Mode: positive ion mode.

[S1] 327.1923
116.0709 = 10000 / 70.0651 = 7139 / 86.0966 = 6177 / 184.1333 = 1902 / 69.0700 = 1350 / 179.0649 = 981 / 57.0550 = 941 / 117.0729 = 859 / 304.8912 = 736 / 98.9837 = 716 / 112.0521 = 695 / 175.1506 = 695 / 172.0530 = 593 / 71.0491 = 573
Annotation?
Ion C16H27N2O5+, likely [M+H]+ of C16H26N2O5; structure open. Elutes at 11.5 min.
Peak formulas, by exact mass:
- m/z 184.1333 C10H18NO2+
- m/z 116.0709 C5H10NO2+
- m/z 86.0966 C5H12N+
- m/z 71.0491 C4H7O+
- m/z 70.0651 C4H8N+
- m/z 69.0700 C5H9+

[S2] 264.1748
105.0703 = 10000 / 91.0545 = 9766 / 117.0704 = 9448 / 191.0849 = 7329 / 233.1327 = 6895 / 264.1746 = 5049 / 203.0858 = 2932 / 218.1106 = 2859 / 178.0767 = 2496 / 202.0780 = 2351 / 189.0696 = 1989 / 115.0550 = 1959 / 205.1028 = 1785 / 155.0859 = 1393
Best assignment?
Ion formula C19H22N+; adduct and structure open. Likely class: Dibenzocycloheptenes. Elutes at 11.5 min.
Peak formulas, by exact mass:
- m/z 264.1746 C19H22N+ precursor
- m/z 233.1327 C18H17+
- m/z 191.0849 C15H11+
- m/z 155.0859 C12H11+
- m/z 117.0704 C9H9+
- m/z 115.0550 C9H7+
- m/z 105.0703 C8H9+
- m/z 91.0545 C7H7+

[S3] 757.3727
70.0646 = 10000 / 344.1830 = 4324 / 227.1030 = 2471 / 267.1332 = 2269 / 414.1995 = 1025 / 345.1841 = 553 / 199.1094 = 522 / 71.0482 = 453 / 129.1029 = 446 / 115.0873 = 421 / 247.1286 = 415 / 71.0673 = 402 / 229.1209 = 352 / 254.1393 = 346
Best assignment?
No annotation. Elutes at 11.6 min.

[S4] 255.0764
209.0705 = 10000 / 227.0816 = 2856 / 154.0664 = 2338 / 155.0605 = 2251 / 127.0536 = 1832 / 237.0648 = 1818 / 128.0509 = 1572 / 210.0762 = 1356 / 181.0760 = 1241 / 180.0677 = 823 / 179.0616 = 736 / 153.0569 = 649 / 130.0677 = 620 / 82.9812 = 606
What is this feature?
Ion C14H11N2O3+, likely [M+H]+ of C14H10N2O3; structure open. Elutes at 11.7 min.
Peak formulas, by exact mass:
- m/z 227.0816 C13H11N2O2+
- m/z 209.0705 C13H9N2O+
- m/z 181.0760 C12H9N2+
- m/z 179.0616 C12H7N2+
- m/z 155.0605 C10H7N2+
- m/z 127.0536 C10H7+

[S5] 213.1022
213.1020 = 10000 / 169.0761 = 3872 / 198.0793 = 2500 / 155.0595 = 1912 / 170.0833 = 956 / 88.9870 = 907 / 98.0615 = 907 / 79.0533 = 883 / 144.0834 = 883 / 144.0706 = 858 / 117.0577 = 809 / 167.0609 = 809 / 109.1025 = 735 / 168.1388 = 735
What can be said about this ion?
Ion C13H13N2O+, likely [M+H]+ of C13H12N2O; structure open. Elutes at 11.7 min.
Candidates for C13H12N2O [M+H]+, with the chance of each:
- Harmine, COc1ccc2c(c1)[nH]c1c(C)nccc12 (0.26)
- 6-Methoxyharman, COc1ccc2[nH]c3c(C)nccc3c2c1 (0.16)
- other (0.58)
Peak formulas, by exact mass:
- m/z 213.1020 C13H13N2O+ precursor
- m/z 198.0793 C12H10N2O+•
- m/z 170.0833 C11H10N2+•
- m/z 169.0761 C11H9N2+
- m/z 167.0609 C11H7N2+
- m/z 117.0577 C8H7N+•

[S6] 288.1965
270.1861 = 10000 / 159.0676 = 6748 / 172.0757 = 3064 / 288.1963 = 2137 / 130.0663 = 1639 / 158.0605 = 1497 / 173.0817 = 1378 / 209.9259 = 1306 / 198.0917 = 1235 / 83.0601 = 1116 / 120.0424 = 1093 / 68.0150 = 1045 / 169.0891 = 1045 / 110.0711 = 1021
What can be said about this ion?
Ion formula C18H26NO2+; adduct and structure open. Elutes at 11.7 min.
Peak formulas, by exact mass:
- m/z 288.1963 C18H26NO2+ precursor
- m/z 270.1861 C18H24NO+
- m/z 172.0757 C11H10NO+
- m/z 169.0891 C12H11N+•
- m/z 159.0676 C10H9NO+•
- m/z 158.0605 C10H8NO+
- m/z 130.0663 C9H8N+

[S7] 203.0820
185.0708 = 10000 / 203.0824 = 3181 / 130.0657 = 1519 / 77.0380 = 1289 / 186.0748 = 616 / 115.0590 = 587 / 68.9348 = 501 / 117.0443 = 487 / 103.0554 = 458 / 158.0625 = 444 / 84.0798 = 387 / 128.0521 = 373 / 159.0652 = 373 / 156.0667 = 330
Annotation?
[M+H]+ of C11H10N2O2: Vasicinone, O=c1c2ccccc2nc2n1CCC2O, or an isomer much like it. Likely class: Diazanaphthalenes. Elutes at 11.8 min.
Candidates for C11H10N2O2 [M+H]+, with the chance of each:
- Vasicinone, O=c1c2ccccc2nc2n1CCC2O (0.43)
- other (0.57)
Peak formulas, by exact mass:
- m/z 203.0824 C11H11N2O2+ precursor
- m/z 185.0708 C11H9N2O+
- m/z 130.0657 C9H8N+
- m/z 117.0443 C7H5N2+
- m/z 77.0380 C6H5+

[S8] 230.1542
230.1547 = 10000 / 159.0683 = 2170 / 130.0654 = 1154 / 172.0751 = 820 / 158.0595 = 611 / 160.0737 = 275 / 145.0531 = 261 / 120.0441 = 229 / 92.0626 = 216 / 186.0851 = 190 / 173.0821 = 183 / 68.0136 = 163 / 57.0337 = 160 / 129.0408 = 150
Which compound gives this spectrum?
Ion C15H20NO+, likely [M+H]+ of C15H19NO; structure open. Likely class: Quinolines and derivatives. Elutes at 11.9 min.
Candidates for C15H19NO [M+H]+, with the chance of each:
- 2-hexyl-1H-quinolin-4-one, CCCCCCc1cc(=O)c2ccccc2[nH]1 (in silico) (0.19)
- 2-(2,3-dimethylbutyl)quinoline-4-one, CC(C)C(C)Cc1cc(=O)c2ccccc2[nH]1 (0.05)
- 2-(4-methylpentan-2-yl)-1H-quinolin-4-one, CC(C)CC(C)c1cc(=O)c2ccccc2[nH]1 (0.04)
- other (0.72)
Peak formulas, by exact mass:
- m/z 230.1547 C15H20NO+ precursor
- m/z 172.0751 C11H10NO+
- m/z 159.0683 C10H9NO+•
- m/z 158.0595 C10H8NO+
- m/z 145.0531 C9H7NO+•
- m/z 130.0654 C9H8N+
- m/z 120.0441 C7H6NO+
- m/z 68.0136 C3H2NO+
- m/z 57.0337 C3H5O+

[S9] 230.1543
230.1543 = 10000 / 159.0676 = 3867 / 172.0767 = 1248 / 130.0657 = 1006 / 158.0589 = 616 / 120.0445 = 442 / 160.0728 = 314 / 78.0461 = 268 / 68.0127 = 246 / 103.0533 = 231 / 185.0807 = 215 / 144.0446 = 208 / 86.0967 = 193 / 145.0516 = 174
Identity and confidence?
Ion C15H20NO+, likely [M+H]+ of C15H19NO; structure open. Elutes at 12.0 min.
Candidates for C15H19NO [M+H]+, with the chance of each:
- 2-hexyl-1H-quinolin-4-one, CCCCCCc1cc(=O)c2ccccc2[nH]1 (in silico) (0.19)
- 2-(2,3-dimethylbutyl)quinoline-4-one, CC(C)C(C)Cc1cc(=O)c2ccccc2[nH]1 (0.05)
- 2-(4-methylpentan-2-yl)-1H-quinolin-4-one, CC(C)CC(C)c1cc(=O)c2ccccc2[nH]1 (0.04)
- other (0.72)
Peak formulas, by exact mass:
- m/z 230.1543 C15H20NO+ precursor
- m/z 172.0767 C11H10NO+
- m/z 159.0676 C10H9NO+•
- m/z 144.0446 C9H6NO+
- m/z 130.0657 C9H8N+
- m/z 120.0445 C7H6NO+
- m/z 86.0967 C5H12N+
- m/z 68.0127 C3H2NO+

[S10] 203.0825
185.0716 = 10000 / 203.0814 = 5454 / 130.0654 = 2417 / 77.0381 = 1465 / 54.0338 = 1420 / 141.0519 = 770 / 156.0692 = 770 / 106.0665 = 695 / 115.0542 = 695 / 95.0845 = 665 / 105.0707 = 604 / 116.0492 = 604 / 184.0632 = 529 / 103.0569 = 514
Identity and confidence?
Tentative: Vasicinone (C11H10N2O2, [M+H]+), O=c1c2ccccc2nc2n1CCC2O, or a close isomer. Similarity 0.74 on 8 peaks. Elutes at 12.0 min.
Peak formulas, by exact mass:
- m/z 203.0814 C11H11N2O2+ precursor
- m/z 185.0716 C11H9N2O+
- m/z 130.0654 C9H8N+
- m/z 116.0492 C8H6N+
- m/z 115.0542 C9H7+
- m/z 77.0381 C6H5+
- m/z 54.0338 C3H4N+

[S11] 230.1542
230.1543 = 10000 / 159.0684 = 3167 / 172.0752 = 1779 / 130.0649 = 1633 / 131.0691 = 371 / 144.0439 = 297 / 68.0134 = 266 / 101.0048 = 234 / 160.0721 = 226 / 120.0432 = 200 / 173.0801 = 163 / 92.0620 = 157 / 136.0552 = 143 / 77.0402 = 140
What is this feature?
Ion C15H20NO+, likely [M+H]+ of C15H19NO; structure open. Elutes at 12.1 min.
Candidates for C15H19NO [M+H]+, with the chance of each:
- 2-hexyl-1H-quinolin-4-one, CCCCCCc1cc(=O)c2ccccc2[nH]1 (in silico) (0.19)
- 2-(2,3-dimethylbutyl)quinoline-4-one, CC(C)C(C)Cc1cc(=O)c2ccccc2[nH]1 (0.05)
- 2-(4-methylpentan-2-yl)-1H-quinolin-4-one, CC(C)CC(C)c1cc(=O)c2ccccc2[nH]1 (0.04)
- other (0.72)
Peak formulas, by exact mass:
- m/z 230.1543 C15H20NO+ precursor
- m/z 172.0752 C11H10NO+
- m/z 159.0684 C10H9NO+•
- m/z 144.0439 C9H6NO+
- m/z 130.0649 C9H8N+
- m/z 68.0134 C3H2NO+

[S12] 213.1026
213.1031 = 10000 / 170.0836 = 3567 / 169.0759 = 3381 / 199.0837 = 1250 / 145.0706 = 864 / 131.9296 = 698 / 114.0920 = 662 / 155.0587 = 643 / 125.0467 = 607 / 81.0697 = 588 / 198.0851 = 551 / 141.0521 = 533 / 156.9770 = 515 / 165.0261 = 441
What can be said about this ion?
Ion C13H13N2O+, likely [M+H]+ of C13H12N2O; structure open. Elutes at 12.1 min.
Candidates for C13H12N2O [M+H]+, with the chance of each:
- Harmine, COc1ccc2c(c1)[nH]c1c(C)nccc12 (0.39)
- 7-methoxy-1-methyl-2H-pyrido[3,4-b]indole, COc1ccc2c3cc[nH]c(C)c-3nc2c1 (0.08)
- 6-Methoxyharman, COc1ccc2[nH]c3c(C)nccc3c2c1 (0.06)
- other (0.47)
Peak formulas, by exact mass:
- m/z 213.1031 C13H13N2O+ precursor
- m/z 170.0836 C11H10N2+•
- m/z 169.0759 C11H9N2+
- m/z 81.0697 C6H9+

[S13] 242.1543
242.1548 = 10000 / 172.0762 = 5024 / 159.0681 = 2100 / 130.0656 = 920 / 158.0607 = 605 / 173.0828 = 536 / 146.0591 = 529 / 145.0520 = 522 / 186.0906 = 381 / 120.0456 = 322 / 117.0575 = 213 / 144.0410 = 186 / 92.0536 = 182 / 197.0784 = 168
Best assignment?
Ion formula C16H20NO+; adduct and structure open. Elutes at 12.2 min.
Peak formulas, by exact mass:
- m/z 242.1548 C16H20NO+ precursor
- m/z 173.0828 C11H11NO+•
- m/z 172.0762 C11H10NO+
- m/z 159.0681 C10H9NO+•
- m/z 158.0607 C10H8NO+
- m/z 145.0520 C9H7NO+•
- m/z 130.0656 C9H8N+

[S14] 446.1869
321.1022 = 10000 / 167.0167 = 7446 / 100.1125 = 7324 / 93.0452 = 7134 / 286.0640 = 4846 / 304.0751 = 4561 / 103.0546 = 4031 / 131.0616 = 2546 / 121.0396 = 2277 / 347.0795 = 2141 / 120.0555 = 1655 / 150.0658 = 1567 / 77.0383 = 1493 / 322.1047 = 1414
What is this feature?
Ion C21H28N5O4S+, likely [M+H]+ of C21H27N5O4S; structure open. Elutes at 12.3 min.
Peak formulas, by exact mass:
- m/z 321.1022 C14H17N4O3S+
- m/z 304.0751 C14H14N3O3S+
- m/z 286.0640 C14H12N3O2S+
- m/z 167.0167 C8H7O2S+
- m/z 150.0658 C7H8N3O+
- m/z 121.0396 C6H5N2O+
- m/z 120.0555 C6H6N3+
- m/z 103.0546 C8H7+
- m/z 100.1125 C6H14N+
- m/z 93.0452 C5H5N2+
- m/z 77.0383 C6H5+

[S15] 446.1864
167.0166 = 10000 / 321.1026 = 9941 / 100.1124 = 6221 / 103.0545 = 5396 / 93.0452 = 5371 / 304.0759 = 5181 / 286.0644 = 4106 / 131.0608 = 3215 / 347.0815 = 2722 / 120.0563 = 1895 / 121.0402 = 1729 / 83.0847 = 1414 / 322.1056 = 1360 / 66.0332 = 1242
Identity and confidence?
Ion C21H28N5O4S+, likely [M+H]+ of C21H27N5O4S; structure open. Elutes at 12.3 min.
Peak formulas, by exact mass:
- m/z 347.0815 C15H15N4O4S+
- m/z 321.1026 C14H17N4O3S+
- m/z 304.0759 C14H14N3O3S+
- m/z 286.0644 C14H12N3O2S+
- m/z 167.0166 C8H7O2S+
- m/z 131.0608 C8H7N2+
- m/z 121.0402 C6H5N2O+
- m/z 120.0563 C6H6N3+
- m/z 103.0545 C8H7+
- m/z 100.1124 C6H14N+
- m/z 93.0452 C5H5N2+
- m/z 83.0847 C6H11+
- m/z 66.0332 C4H4N+

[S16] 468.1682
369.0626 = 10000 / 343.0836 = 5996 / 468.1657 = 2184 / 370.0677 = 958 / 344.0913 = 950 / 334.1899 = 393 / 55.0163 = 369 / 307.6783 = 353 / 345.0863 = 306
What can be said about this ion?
Ion formula C21H27N5NaO4S+; adduct and structure open. Elutes at 12.3 min.
Peak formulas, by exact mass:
- m/z 468.1657 C21H27N5NaO4S+ precursor
- m/z 369.0626 C15H14N4NaO4S+
- m/z 343.0836 C14H16N4NaO3S+

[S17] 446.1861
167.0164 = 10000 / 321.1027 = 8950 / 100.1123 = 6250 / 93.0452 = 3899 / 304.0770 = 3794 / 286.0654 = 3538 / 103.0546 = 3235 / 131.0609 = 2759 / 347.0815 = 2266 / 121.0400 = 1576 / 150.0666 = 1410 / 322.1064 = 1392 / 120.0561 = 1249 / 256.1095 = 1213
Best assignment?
Ion C21H28N5O4S+, likely [M+H]+ of C21H27N5O4S; structure open. Elutes at 12.3 min.
Peak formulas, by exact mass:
- m/z 347.0815 C15H15N4O4S+
- m/z 321.1027 C14H17N4O3S+
- m/z 304.0770 C16H16O4S+•
- m/z 286.0654 C14H12N3O2S+
- m/z 256.1095 C16H16O3+•
- m/z 167.0164 C8H7O2S+
- m/z 150.0666 C7H8N3O+
- m/z 131.0609 C8H7N2+
- m/z 121.0400 C6H5N2O+
- m/z 120.0561 C6H6N3+
- m/z 103.0546 C8H7+
- m/z 100.1123 C6H14N+
- m/z 93.0452 C5H5N2+

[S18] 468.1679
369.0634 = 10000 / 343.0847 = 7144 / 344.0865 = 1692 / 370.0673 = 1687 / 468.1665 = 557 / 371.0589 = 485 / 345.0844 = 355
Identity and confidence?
Ion formula C21H27N5NaO4S+; adduct and structure open. Elutes at 12.3 min.
Peak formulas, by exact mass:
- m/z 468.1665 C21H27N5NaO4S+ precursor
- m/z 369.0634 C15H14N4NaO4S+
- m/z 343.0847 C14H16N4NaO3S+

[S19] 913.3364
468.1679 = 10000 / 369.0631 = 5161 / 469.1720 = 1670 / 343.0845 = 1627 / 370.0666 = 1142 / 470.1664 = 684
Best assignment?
No confident match or formula. Elutes at 12.3 min.

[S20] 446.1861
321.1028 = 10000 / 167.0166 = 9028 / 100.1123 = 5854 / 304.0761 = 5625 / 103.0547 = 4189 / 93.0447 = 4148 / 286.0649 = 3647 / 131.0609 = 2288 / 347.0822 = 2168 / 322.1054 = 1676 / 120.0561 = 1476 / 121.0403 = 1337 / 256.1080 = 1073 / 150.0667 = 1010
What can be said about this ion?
Ion C21H28N5O4S+, likely [M+H]+ of C21H27N5O4S; structure open. Elutes at 12.3 min.
Peak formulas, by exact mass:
- m/z 347.0822 C15H15N4O4S+
- m/z 321.1028 C14H17N4O3S+
- m/z 304.0761 C14H14N3O3S+
- m/z 286.0649 C14H12N3O2S+
- m/z 167.0166 C8H7O2S+
- m/z 150.0667 C7H8N3O+
- m/z 131.0609 C8H7N2+
- m/z 121.0403 C6H5N2O+
- m/z 120.0561 C6H6N3+
- m/z 103.0547 C8H7+
- m/z 100.1123 C6H14N+
- m/z 93.0447 C5H5N2+

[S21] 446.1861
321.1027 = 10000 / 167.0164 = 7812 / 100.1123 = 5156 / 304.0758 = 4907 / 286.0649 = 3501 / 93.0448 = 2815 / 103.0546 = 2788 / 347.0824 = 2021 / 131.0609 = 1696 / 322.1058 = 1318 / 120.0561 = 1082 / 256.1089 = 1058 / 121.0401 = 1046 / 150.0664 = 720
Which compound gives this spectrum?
Ion C21H28N5O4S+, likely [M+H]+ of C21H27N5O4S; structure open. Likely class: Benzene and substituted derivatives. Elutes at 12.4 min.
Peak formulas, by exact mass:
- m/z 347.0824 C15H15N4O4S+
- m/z 321.1027 C14H17N4O3S+
- m/z 304.0758 C14H14N3O3S+
- m/z 286.0649 C14H12N3O2S+
- m/z 167.0164 C8H7O2S+
- m/z 150.0664 C7H8N3O+
- m/z 131.0609 C8H7N2+
- m/z 121.0401 C6H5N2O+
- m/z 120.0561 C6H6N3+
- m/z 103.0546 C8H7+
- m/z 100.1123 C6H14N+
- m/z 93.0448 C5H5N2+

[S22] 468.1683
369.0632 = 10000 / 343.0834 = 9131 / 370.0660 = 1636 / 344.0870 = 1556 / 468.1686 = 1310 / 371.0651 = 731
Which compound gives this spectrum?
Ion formula C21H27N5NaO4S+; adduct and structure open. Elutes at 12.4 min.
Peak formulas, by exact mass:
- m/z 468.1686 C21H27N5NaO4S+ precursor
- m/z 369.0632 C15H14N4NaO4S+
- m/z 343.0834 C14H16N4NaO3S+

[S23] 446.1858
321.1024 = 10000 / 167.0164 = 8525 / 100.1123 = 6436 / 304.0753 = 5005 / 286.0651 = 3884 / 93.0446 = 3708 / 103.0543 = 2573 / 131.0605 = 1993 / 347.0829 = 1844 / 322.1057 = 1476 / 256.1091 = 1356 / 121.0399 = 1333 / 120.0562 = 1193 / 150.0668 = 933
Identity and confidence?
Ion C21H28N5O4S+, likely [M+H]+ of C21H27N5O4S; structure open. Elutes at 12.4 min.
Peak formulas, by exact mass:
- m/z 321.1024 C14H17N4O3S+
- m/z 304.0753 C14H14N3O3S+
- m/z 286.0651 C14H12N3O2S+
- m/z 256.1091 C14H14N3O2+
- m/z 167.0164 C8H7O2S+
- m/z 150.0668 C7H8N3O+
- m/z 131.0605 C8H7N2+
- m/z 121.0399 C6H5N2O+
- m/z 120.0562 C6H6N3+
- m/z 103.0543 C8H7+
- m/z 100.1123 C6H14N+
- m/z 93.0446 C5H5N2+

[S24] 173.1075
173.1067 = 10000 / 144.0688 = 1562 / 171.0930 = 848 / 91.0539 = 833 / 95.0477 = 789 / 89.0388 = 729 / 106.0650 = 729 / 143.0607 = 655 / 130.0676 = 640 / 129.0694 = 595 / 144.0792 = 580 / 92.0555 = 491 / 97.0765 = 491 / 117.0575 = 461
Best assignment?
Ion formula C11H13N2+; adduct and structure open. Elutes at 12.4 min.
Peak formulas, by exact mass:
- m/z 173.1067 C11H13N2+ precursor
- m/z 144.0688 C9H8N2+•
- m/z 143.0607 C9H7N2+
- m/z 129.0694 C10H9+
- m/z 117.0575 C8H7N+•
- m/z 106.0650 C7H8N+
- m/z 97.0765 C5H9N2+
- m/z 91.0539 C7H7+
- m/z 89.0388 C7H5+

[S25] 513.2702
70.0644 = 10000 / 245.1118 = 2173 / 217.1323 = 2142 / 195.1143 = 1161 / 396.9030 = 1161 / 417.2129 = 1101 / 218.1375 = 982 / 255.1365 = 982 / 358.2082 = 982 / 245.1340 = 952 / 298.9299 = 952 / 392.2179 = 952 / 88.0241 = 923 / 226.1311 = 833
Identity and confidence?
Unassigned. Elutes at 12.6 min.

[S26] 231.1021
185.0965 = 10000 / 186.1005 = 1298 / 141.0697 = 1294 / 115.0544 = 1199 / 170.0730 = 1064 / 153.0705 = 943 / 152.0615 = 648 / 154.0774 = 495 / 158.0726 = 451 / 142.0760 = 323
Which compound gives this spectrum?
Ion C14H15O3+, likely [M+H]+ of C14H14O3; structure open. Likely class: Naphthalenes. Elutes at 12.6 min.
Peak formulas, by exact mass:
- m/z 185.0965 C13H13O+
- m/z 170.0730 C12H10O+•
- m/z 153.0705 C12H9+
- m/z 141.0697 C11H9+
- m/z 115.0544 C9H7+

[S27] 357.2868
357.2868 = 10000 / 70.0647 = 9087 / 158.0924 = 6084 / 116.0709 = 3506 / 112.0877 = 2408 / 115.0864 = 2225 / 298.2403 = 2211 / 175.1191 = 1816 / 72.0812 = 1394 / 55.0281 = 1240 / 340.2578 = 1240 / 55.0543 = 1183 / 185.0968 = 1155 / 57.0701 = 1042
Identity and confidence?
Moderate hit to Arg-C12:0, O=C(CCCCCCCCCCC)NC(CCCNC(=N)N)C(=O)O; C18H36N4O3 as [M+H]+. The formula is firmer than the structure. Branching and double-bond position are not determined by this spectrum. Elutes at 12.6 min.
Peak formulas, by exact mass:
- m/z 357.2868 C18H37N4O3+ precursor
- m/z 175.1191 C6H15N4O2+
- m/z 158.0924 C6H12N3O2+
- m/z 116.0709 C5H10NO2+
- m/z 115.0864 C5H11N2O+
- m/z 112.0877 C5H10N3+
- m/z 72.0812 C4H10N+
- m/z 70.0647 C4H8N+
- m/z 57.0701 C4H9+

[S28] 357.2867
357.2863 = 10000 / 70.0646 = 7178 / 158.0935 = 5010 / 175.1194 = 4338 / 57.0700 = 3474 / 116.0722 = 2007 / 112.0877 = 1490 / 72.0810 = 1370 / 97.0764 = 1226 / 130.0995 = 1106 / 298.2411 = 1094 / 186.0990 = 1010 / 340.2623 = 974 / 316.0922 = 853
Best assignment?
Tentative: Arg-C12:0 (C18H36N4O3, [M+H]+), N=C(N)NCCCC(NC(=O)CCCCCCCCCCC)C(=O)O, or a close isomer. Chain isomers are possible. Elutes at 12.6 min.
Peak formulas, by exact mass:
- m/z 357.2863 C18H37N4O3+ precursor
- m/z 175.1194 C6H15N4O2+
- m/z 158.0935 C6H12N3O2+
- m/z 112.0877 C5H10N3+
- m/z 97.0764 C5H9N2+
- m/z 72.0810 C4H10N+
- m/z 70.0646 C4H8N+
- m/z 57.0700 C4H9+

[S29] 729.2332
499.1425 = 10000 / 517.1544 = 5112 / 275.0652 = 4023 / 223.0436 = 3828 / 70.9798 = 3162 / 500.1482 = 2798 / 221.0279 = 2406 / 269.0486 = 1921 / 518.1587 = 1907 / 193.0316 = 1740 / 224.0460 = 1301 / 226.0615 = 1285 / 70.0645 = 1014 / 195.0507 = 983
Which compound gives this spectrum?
Unknown. Elutes at 12.6 min.

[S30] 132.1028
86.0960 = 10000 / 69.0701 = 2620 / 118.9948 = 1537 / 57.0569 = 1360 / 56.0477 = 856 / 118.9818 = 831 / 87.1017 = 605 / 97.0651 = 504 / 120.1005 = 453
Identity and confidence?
Ion C6H14NO2+, likely [M+H]+ of C6H13NO2; structure open. Elutes at 12.7 min.
Candidates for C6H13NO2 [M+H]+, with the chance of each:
- Isoleucine, CCC(C)C(N)C(=O)O (0.36)
- other (0.64)
Peak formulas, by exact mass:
- m/z 97.0651 C6H9O+
- m/z 86.0960 C5H12N+
- m/z 69.0701 C5H9+

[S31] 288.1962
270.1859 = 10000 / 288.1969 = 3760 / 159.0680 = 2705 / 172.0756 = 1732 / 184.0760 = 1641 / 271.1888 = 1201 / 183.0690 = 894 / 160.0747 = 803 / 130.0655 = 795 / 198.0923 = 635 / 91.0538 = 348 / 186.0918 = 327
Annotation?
Ion formula C18H26NO2+; adduct and structure open. Elutes at 12.7 min.
Peak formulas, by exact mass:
- m/z 288.1969 C18H26NO2+ precursor
- m/z 270.1859 C18H24NO+
- m/z 172.0756 C11H10NO+
- m/z 159.0680 C10H9NO+•
- m/z 130.0655 C9H8N+

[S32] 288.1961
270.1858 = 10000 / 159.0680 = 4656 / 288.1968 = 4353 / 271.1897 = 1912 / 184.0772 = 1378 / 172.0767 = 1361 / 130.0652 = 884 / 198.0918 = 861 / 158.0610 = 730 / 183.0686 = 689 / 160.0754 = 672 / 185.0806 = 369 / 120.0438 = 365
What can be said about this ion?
Ion formula C18H26NO2+; adduct and structure open. Elutes at 12.7 min.
Peak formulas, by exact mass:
- m/z 288.1968 C18H26NO2+ precursor
- m/z 270.1858 C18H24NO+
- m/z 172.0767 C11H10NO+
- m/z 160.0754 C10H10NO+
- m/z 159.0680 C10H9NO+•
- m/z 158.0610 C10H8NO+
- m/z 130.0652 C9H8N+

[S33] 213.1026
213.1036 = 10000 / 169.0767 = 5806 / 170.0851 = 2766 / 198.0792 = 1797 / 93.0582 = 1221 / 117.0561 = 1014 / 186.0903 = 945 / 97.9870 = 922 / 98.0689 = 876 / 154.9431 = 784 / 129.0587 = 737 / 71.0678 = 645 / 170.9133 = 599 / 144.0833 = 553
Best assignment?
Ion C13H13N2O+, likely [M+H]+ of C13H12N2O; structure open. Elutes at 12.8 min.
Candidates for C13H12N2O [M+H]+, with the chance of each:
- Harmine, COc1ccc2c(c1)[nH]c1c(C)nccc12 (0.39)
- 6-Methoxyharman, COc1ccc2[nH]c3c(C)nccc3c2c1 (0.16)
- other (0.45)
Peak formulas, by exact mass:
- m/z 213.1036 C13H13N2O+ precursor
- m/z 198.0792 C12H10N2O+•
- m/z 170.0851 C11H10N2+•
- m/z 169.0767 C11H9N2+
- m/z 93.0582 C6H7N+•

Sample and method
Organism: Pseudomonas aeruginosa
MS platform: timsTOF Pro
Run details: method: reversed-phase C18 LC-MS, ESI positive, timsTOF Pro; strain: isolate ESP027; medium: LB medium; time: grown to OD600 about 2; extract: methanol; material: bacterial cell pellet
Project: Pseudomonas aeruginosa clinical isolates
Tags: Pseudomonas aeruginosa
